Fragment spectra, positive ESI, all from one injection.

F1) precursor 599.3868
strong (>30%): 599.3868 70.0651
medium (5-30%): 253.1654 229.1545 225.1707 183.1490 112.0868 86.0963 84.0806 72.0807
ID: Fragments: 225.1707 C11H21N4O+, 70.0651 C4H8N+. C27H51N8O7+; most likely C27H50N8O7 as [M+H]+. No structure assigned. Estimated probability 0.93. RT = 229 s

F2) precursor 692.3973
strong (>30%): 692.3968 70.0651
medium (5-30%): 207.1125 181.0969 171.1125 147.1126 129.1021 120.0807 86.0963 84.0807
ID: C33H54N7O9+; most likely C33H53N7O9 as [M+H]+. No structure assigned. Likely class: Polypeptides. Estimated probability 0.94. RT = 230 s.
Candidates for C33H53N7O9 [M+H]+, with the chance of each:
- CC(C)CC(NC(=O)C(NC(=O)C1CCCN1C(=O)C(Cc1ccccc1)NC(=O)C(N)CO)C(C)O)C(=O)NC(CCCCN)C(=O)O (in silico) (11%)
- other (89%)

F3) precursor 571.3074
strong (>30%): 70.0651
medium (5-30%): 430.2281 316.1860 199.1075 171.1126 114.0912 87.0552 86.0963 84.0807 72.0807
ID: C25H43N6O9+; most likely C25H42N6O9 as [M+H]+. No structure assigned. Likely class: Polypeptides. Estimated probability 0.99. RT = 243 s

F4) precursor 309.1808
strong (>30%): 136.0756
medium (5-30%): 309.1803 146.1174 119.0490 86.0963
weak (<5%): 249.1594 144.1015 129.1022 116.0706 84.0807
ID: Main product ions: 146.1174 C7H16NO2+, 136.0756 C8H10NO+, 119.0490 C8H7O+, 86.0963 C5H12N+. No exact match. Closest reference: H-Tyr-Leu-OH, CC(C)CC(NC(=O)C(N)Cc1ccc(O)cc1)C(=O)O ([M+H]+ 295.1652), shifted by +14.0157 (+CH2). Ion C16H25N2O4+, neutral C16H24N2O4. Likely change: one more CH2 (methylated form or homolog). The scaffold is a hypothesis. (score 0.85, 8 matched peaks). RT = 249 s

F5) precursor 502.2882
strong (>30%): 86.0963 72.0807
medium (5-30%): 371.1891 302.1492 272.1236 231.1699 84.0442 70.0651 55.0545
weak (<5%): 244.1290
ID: C22H40N5O8+; most likely C22H39N5O8 as [M+H]+. No structure assigned. Estimated probability 0.93. RT = 251 s

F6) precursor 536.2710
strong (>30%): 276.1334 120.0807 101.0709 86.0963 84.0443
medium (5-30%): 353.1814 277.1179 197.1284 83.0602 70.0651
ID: C25H38N5O8+; most likely C25H37N5O8 as [M+H]+. No structure assigned. Estimated probability 0.92. RT = 251 s.
Candidates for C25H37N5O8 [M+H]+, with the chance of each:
- CC(C)CC(NC(=O)C(N)CCC(=O)O)C(=O)NC(CCC(N)=O)C(=O)NC(Cc1ccccc1)C(=O)O (in silico) (15%)
- other (85%)

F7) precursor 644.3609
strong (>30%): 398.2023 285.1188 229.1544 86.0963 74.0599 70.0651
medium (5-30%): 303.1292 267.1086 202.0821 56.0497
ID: C28H50N7O10+; most likely C28H49N7O10 as [M+H]+. No structure assigned. Estimated probability 0.98. RT = 252 s

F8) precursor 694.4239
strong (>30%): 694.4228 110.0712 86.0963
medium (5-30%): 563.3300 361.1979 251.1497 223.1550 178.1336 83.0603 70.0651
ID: Main product ions: 251.1497 C12H19N4O2+, 223.1550 C11H19N4O+, 178.1336 C10H16N3+, 110.0712 C5H8N3+, 86.0963 C5H12N+, 70.0651 C4H8N+. C32H56N9O8+; most likely C32H55N9O8 as [M+H]+. No structure assigned. Estimated probability 0.90. RT = 256 s

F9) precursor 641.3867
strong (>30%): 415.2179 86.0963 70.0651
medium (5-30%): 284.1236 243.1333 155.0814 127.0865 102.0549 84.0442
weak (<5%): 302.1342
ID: C30H53N6O9+; most likely C30H52N6O9 as [M+H]+. No structure assigned. Estimated probability 0.93. RT = 261 s

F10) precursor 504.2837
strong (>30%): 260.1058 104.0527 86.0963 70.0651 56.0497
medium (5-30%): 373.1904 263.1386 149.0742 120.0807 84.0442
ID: Fragment formulas: 263.1386 C14H19N2O3+, 149.0742 C5H13N2OS+, 104.0527 C4H10NS+, 86.0963 C5H12N+, 70.0651 C4H8N+, 56.0497 C3H6N+. C22H42N5O6S+; most likely C22H41N5O6S as [M+H]+. No structure assigned. Likely class: Carboxylic acids and derivatives. Estimated probability 0.97. RT = 263 s

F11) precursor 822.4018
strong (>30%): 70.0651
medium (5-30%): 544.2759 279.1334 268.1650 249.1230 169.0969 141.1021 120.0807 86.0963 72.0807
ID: Main product ions: 169.0969 C8H13N2O2+, 141.1021 C7H13N2O+, 70.0651 C4H8N+. C41H56N7O11+; most likely C41H55N7O11 as [M+H]+. No structure assigned. Likely class: Carboxylic acids and derivatives. Estimated probability 0.95. RT = 265 s

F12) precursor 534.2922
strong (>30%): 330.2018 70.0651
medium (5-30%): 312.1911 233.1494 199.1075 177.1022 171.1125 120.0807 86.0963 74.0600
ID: Peaks explained: 330.2018 C15H28N3O5+, 199.1075 C9H15N2O3+, 120.0807 C8H10N+, 70.0651 C4H8N+. C26H40N5O7+; most likely C26H39N5O7 as [M+H]+. No structure assigned. Estimated probability 0.93. RT = 265 s

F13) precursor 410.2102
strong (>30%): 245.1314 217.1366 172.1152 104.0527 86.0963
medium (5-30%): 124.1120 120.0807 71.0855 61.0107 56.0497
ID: C20H32N3O4S+; most likely C20H31N3O4S as [M+H]+. No structure assigned. Likely class: Polypeptides. Estimated probability 0.99. RT = 266 s.
Candidates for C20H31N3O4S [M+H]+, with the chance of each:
- Met-Ile-Phe, CCC(C)C(NC(=O)C(N)CCSC)C(=O)NC(Cc1ccccc1)C(=O)O (45%)
- Met-Leu-Phe acetate salt, CSCCC(N)C(=O)NC(CC(C)C)C(=O)NC(Cc1ccccc1)C(=O)O (20%)
- other (35%)

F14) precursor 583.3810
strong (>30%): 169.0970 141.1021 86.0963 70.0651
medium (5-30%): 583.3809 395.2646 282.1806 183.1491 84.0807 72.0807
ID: C28H51N6O7+; most likely C28H50N6O7 as [M+H]+. No structure assigned. Likely class: Polypeptides. Estimated probability 0.99. RT = 266 s

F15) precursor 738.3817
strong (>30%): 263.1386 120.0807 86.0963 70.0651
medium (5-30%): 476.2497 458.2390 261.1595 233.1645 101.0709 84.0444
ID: C37H52N7O9+; most likely C37H51N7O9 as [M+H]+. No structure assigned. Likely class: Carboxylic acids and derivatives. Estimated probability 0.98. RT = 266 s.
Candidates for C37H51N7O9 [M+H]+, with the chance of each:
- CC(C)CC(NC(=O)C(N)Cc1ccccc1)C(=O)NC(CO)C(=O)NC(CCC(N)=O)C(=O)N1CCCC1C(=O)NC(Cc1ccccc1)C(=O)O (in silico) (11%)
- other (89%)

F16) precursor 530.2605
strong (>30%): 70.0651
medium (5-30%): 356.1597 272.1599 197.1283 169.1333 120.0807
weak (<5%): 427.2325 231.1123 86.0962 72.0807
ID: C26H36N5O7+; most likely C26H35N5O7 as [M+H]+. No structure assigned. Likely class: Polypeptides. Estimated probability 0.95. RT = 270 s.
Candidates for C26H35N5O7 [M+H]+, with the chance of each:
- CC(C)C(NC(=O)C1CCCN1C(=O)C(Cc1ccccc1)NC(=O)C1CCC(=O)N1)C(=O)NCC(=O)O (in silico) (22%)
- other (78%)

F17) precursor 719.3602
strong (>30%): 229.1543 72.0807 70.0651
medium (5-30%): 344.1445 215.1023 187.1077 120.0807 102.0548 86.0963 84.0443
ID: Main product ions: 229.1543 C11H21N2O3+, 70.0651 C4H8N+. C34H51N6O11+; most likely C34H50N6O11 as [M+H]+. No structure assigned. Likely class: Polypeptides. Estimated probability 0.96. RT = 273 s.
Candidates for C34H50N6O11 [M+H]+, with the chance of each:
- CCC(C)C(NC(=O)C1CCCN1C(=O)C(Cc1ccccc1)NC(=O)C(CCC(=O)O)NC(=O)C(CC(=O)O)NC(=O)C(N)C(C)C)C(=O)O (in silico) (20%)
- other (80%)

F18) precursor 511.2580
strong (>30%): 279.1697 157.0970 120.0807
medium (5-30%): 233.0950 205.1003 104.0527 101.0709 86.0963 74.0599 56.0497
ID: C24H39N4O6S+; most likely C24H38N4O6S as [M+H]+. No structure assigned. Likely class: Polypeptides. Estimated probability 1.00. RT = 274 s

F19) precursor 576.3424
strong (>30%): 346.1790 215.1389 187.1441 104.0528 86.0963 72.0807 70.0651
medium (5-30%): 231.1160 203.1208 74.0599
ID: C26H50N5O7S+; most likely C26H49N5O7S as [M+H]+. No structure assigned. Likely class: Carboxylic acids and derivatives. Estimated probability 0.98. RT = 279 s

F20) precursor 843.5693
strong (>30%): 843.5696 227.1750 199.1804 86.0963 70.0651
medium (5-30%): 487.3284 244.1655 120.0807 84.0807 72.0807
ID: C44H75N8O8+; most likely C44H74N8O8 as [M+H]+. No structure assigned. Estimated probability 0.91. RT = 281 s

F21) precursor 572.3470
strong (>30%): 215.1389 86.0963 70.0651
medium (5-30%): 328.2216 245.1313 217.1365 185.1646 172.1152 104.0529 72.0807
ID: Fragments: 217.1365 C10H21N2OS+, 215.1389 C10H19N2O3+, 86.0963 C5H12N+, 70.0651 C4H8N+. C27H50N5O6S+; most likely C27H49N5O6S as [M+H]+. No structure assigned. Likely class: Polypeptides. Estimated probability 0.99. RT = 284 s

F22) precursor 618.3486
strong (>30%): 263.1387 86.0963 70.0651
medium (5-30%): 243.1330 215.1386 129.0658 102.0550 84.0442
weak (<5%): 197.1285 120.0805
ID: Fragments: 263.1387 C14H19N2O3+, 215.1386 C10H19N2O3+, 86.0963 C5H12N+, 70.0651 C4H8N+. Ion formula C31H48N5O8+; adduct and structure open. Likely class: Polypeptides. Estimated probability 0.97. RT = 285 s

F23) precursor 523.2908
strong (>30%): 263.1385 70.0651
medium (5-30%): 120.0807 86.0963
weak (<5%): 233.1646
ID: Assigned ions: 263.1385 C14H19N2O3+, 120.0807 C8H10N+, 70.0651 C4H8N+. Ion formula C29H39N4O5+; adduct and structure open. Estimated probability 0.99. RT = 289 s

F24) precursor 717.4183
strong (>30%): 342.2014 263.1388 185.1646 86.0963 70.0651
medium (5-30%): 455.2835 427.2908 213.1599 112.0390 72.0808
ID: Fragments: 342.2014 C16H28N3O5+, 185.1646 C10H21N2O+, 86.0963 C5H12N+, 70.0651 C4H8N+. C36H57N6O9+; most likely C36H56N6O9 as [M+H]+. No structure assigned. Likely class: Carboxylic acids and derivatives. Estimated probability 0.95. RT = 290 s.
Candidates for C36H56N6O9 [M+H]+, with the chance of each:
- CCC(C)C(N)C(=O)NC(C(=O)NC(CCC(=O)O)C(=O)NC(C(=O)N1CCCC1C(=O)NC(Cc1ccccc1)C(=O)O)C(C)CC)C(C)C (in silico) (10%)
- other (90%)

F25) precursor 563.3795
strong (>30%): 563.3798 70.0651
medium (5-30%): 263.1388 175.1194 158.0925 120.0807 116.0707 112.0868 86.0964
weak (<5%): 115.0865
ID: Best ion formula, uncertain: C30H51N4O6+. Estimated probability 0.69. RT = 291 s

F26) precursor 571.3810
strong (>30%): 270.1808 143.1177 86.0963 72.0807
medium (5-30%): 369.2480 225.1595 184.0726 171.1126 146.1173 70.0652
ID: C27H51N6O7+; most likely C27H50N6O7 as [M+H]+. No structure assigned. Likely class: Polypeptides. Estimated probability 0.99. RT = 293 s

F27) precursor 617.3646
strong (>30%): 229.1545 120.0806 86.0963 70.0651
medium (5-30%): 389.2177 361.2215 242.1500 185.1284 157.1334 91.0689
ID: Peaks explained: 229.1545 C11H21N2O3+, 86.0963 C5H12N+, 70.0651 C4H8N+. C31H49N6O7+; most likely C31H48N6O7 as [M+H]+. No structure assigned. Likely class: Polypeptides. Estimated probability 0.99. RT = 293 s

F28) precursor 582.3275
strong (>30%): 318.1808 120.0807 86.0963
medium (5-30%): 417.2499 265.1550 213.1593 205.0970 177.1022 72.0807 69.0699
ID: Main product ions: 318.1808 C17H24N3O3+, 205.0970 C11H13N2O2+, 177.1022 C10H13N2O+, 120.0807 C8H10N+, 86.0963 C5H12N+, 72.0807 C4H10N+. C31H44N5O6+; most likely C31H43N5O6 as [M+H]+. No structure assigned. Estimated probability 1.00. RT = 296 s.
Candidates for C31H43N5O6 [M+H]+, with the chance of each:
- CCC(C)C(NC(=O)C(Cc1ccccc1)NC(=O)CN)C(=O)NC(C(=O)NC(Cc1ccccc1)C(=O)O)C(C)C (in silico) (20%)
- other (80%)

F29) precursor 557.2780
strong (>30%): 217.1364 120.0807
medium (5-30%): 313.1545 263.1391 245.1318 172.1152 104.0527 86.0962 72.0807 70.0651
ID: C29H41N4O5S+; most likely C29H40N4O5S as [M+H]+. No structure assigned. Likely class: Polypeptides. Estimated probability 0.99. RT = 299 s.
Candidates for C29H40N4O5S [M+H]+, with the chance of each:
- CSCCC(N)C(=O)NC(CC(C)C)C(=O)NC(Cc1ccccc1)C(=O)NC(Cc1ccccc1)C(=O)O (in silico) (8%)
- CCC(C)C(NC(=O)C(N)CCSC)C(=O)NC(Cc1ccccc1)C(=O)NC(Cc1ccccc1)C(=O)O (in silico) (7%)
- other (85%)

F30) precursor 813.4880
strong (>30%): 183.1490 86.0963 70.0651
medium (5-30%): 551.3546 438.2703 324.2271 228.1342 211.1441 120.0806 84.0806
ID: Main product ions: 183.1490 C10H19N2O+, 86.0963 C5H12N+, 70.0651 C4H8N+. C41H65N8O9+; most likely C41H64N8O9 as [M+H]+. No structure assigned. Estimated probability 0.94. RT = 302 s

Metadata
Organism or sample type: Mus musculus
MS platform: Q Exactive
Study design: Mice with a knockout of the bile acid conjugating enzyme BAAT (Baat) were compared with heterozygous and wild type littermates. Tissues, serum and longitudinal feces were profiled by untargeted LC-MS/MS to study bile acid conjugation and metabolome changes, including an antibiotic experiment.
Run details: material: duodenum; extract: 70% methanol; genotype: Baat knockout
Dataset: BAAT knockout mouse metabolome
Accession: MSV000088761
